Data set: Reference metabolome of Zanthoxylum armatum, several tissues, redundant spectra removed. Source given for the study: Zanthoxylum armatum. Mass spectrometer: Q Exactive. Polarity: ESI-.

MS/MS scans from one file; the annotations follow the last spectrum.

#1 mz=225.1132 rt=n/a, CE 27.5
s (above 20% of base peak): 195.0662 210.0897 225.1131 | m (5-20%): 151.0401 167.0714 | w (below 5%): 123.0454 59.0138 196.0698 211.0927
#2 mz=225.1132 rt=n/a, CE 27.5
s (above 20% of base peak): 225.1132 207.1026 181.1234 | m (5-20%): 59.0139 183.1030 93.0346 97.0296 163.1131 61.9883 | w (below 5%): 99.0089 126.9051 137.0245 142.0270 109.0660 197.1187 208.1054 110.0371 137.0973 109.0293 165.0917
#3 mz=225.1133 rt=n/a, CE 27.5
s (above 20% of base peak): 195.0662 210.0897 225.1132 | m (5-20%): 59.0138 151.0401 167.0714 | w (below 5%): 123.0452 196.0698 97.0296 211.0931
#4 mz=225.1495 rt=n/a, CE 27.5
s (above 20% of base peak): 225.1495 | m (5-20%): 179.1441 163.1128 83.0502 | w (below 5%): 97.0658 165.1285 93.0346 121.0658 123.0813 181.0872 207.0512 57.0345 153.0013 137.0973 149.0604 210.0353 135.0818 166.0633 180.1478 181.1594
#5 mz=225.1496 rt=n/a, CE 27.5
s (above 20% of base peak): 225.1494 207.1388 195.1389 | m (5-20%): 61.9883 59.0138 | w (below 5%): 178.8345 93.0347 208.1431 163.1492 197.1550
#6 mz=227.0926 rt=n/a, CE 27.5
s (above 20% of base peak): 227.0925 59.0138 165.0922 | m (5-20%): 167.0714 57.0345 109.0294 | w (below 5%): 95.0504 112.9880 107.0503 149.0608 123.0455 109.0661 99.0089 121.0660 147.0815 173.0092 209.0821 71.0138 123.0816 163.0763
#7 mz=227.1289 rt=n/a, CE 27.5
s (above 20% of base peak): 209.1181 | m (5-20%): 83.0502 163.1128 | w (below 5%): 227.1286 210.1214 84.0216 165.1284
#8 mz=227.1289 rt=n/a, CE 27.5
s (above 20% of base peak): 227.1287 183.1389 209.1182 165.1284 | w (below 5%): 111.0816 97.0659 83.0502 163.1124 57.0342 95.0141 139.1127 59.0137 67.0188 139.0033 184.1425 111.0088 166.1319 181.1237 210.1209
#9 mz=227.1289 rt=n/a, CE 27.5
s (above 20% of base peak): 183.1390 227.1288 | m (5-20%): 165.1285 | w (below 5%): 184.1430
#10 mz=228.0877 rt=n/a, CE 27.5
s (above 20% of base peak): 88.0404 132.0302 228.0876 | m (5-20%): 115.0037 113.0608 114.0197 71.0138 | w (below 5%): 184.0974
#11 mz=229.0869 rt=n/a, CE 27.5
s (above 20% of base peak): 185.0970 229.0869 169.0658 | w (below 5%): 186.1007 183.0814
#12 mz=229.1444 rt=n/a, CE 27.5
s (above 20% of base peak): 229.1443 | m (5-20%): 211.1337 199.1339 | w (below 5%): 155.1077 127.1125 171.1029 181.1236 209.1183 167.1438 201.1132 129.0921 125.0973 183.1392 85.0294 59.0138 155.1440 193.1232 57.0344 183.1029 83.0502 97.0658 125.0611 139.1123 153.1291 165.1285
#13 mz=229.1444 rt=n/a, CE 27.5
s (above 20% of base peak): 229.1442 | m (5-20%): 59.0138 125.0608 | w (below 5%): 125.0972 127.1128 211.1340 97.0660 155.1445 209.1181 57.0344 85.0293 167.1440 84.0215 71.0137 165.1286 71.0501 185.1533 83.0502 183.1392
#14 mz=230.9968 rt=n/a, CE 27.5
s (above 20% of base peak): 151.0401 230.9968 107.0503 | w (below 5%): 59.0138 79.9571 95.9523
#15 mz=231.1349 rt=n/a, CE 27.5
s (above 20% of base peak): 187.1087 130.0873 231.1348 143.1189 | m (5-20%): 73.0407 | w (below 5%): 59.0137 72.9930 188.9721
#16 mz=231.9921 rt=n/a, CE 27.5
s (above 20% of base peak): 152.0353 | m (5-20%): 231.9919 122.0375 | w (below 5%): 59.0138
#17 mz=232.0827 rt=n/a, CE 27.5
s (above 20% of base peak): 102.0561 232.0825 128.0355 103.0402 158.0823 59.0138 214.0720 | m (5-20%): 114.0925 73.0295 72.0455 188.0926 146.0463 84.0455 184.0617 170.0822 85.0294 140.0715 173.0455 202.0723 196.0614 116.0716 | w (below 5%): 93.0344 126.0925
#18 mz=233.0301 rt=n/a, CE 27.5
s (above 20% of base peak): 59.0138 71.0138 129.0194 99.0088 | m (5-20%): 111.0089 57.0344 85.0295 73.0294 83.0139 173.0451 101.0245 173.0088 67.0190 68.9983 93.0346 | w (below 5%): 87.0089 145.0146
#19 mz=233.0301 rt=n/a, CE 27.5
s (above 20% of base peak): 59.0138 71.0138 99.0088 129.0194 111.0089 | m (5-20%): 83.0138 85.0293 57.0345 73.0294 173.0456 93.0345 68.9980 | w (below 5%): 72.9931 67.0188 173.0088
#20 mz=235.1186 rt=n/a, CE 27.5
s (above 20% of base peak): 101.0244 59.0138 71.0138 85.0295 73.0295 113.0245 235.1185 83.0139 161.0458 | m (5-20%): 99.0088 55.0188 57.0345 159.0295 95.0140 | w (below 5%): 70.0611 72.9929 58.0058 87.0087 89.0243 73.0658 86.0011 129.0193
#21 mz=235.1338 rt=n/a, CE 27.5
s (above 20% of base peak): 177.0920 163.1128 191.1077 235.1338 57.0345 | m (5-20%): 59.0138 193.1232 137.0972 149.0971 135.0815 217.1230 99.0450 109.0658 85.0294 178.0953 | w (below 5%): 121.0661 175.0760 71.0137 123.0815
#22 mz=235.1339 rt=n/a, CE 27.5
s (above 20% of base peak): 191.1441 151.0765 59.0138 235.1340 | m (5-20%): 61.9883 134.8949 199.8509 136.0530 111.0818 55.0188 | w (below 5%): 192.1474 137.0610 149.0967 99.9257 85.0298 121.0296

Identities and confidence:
1 (225.1132): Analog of 3',5'-Dimethoxy-4'-hydroxyacetophenone (COc1cc(C(C)=O)cc(OC)c1O); mass difference +30.0470, +C2H6. That gives C12H18O4 ([M-H]-). The formula is firmer than the structure.
2 (225.1132): Composition C12H17O4-; not identified further.
3 (225.1133): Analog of 3',5'-Dimethoxy-4'-hydroxyacetophenone (COc1cc(C(C)=O)cc(OC)c1O); mass difference +30.0470, +C2H6. That gives C12H18O4 ([M-H]-). The link is tentative.
4 (225.1495): Composition C13H21O3-; not identified further.
5 (225.1496): Composition C13H21O3-; not identified further. Class: Fatty Acyls.
6 (227.0926): Composition C11H15O5-; not identified further.
7 (227.1289): Composition C12H19O4-; not identified further.
8 (227.1289): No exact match. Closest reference: 5-(4-methyl-5-oxo-2H-furan-3-yl)pentanoic acid, CC1=C(CCCCC(=O)O)COC1=O ([M-H]- 197.0819), shifted by +30.0470 (+C2H6). That gives C12H20O4 ([M-H]-). Treat the relationship as a lead only.
9 (227.1289): Composition C12H19O4-; not identified further. Class: Fatty Acyls.
10 (228.0877): Ion C10H14NO5-, likely [M-H]- of C10H15NO5; structure open. Class: Carboxylic acids and derivatives.
Structure candidates for C10H15NO5 [M-H]-, most likely first: CCC=CCC(=O)NC(CC(=O)O)C(=O)O (in silico), p=0.16 | CC(C)=CCC(=O)NC(CC(=O)O)C(=O)O (in silico), p=0.04 | not listed, p=0.80
11 (229.0869): Composition C14H13O3-; not identified further.
12 (229.1444): Composition C12H21O4-; not identified further. Class: Hydroxy acids and derivatives.
13 (229.1444): Composition C12H21O4-; not identified further.
14 (230.9968): Ion C8H7O6S-, likely [M-H]- of C8H8O6S; structure open.
Structure candidates for C8H8O6S [M-H]-, most likely first: 2-[4-(sulfooxy)phenyl]acetic acid, O=C(O)Cc1ccc(OS(=O)(=O)O)cc1, p=0.35 | 3-Hydroxyphenylaceitic acid sulfate, O=C(O)Cc1cccc(OS(=O)(=O)O)c1, p=0.04 | not listed, p=0.61
15 (231.1349): Ion C10H19N2O4-, likely [M-H]- of C10H20N2O4; structure open. Class: Carboxylic acids and derivatives.
Structure candidates for C10H20N2O4 [M-H]-, most likely first: Threonylleucine, CC(C)CC(NC(=O)C(N)C(C)O)C(=O)O, p=0.30 | Thr-Ile, CCC(C)C(NC(=O)C(N)C(C)O)C(=O)O, p=0.20 | not listed, p=0.50
16 (231.9921): Ion C7H6NO6S-, likely [M-H]- of C7H7NO6S; structure open. Class: Organic sulfuric acids and derivatives.
Structure candidates for C7H7NO6S [M-H]-, most likely first: Cc1ccc(OS(=O)(=O)O)c([N+](=O)[O-])c1 (in silico), p=0.09 | Cc1ccc([N+](=O)[O-])c(OS(=O)(=O)O)c1 (in silico), p=0.03 | not listed, p=0.88
17 (232.0827): Composition C9H14NO6-; not identified further.
18 (233.0301): Ion C8H9O8-, likely [M-H]- of C8H10O8; structure open.
19 (233.0301): Ion C8H9O8-, likely [M-H]- of C8H10O8; structure open.
20 (235.1186): Ion C10H19O6-, likely [M-H]- of C10H20O6; structure open.
Structure candidates for C10H20O6 [M-H]-, most likely first: 2-(hydroxymethyl)-6-(2-methylpropoxy)oxane-3,4,5-triol, CC(C)COC1OC(CO)C(O)C(O)C1O, p=0.08 | Butyl-a-glucopyranoside, CCCCOC1OC(CO)C(O)C(O)C1O, p=0.05 | 2,5-bis(hydroxymethyl)-2-(2-methylpropoxy)oxolane-3,4-diol, CC(C)COC1(CO)OC(CO)C(O)C1O, p=0.03 | not listed, p=0.84
21 (235.1338): Composition C14H19O3-; not identified further.
22 (235.1339): Composition C14H19O3-; not identified further.
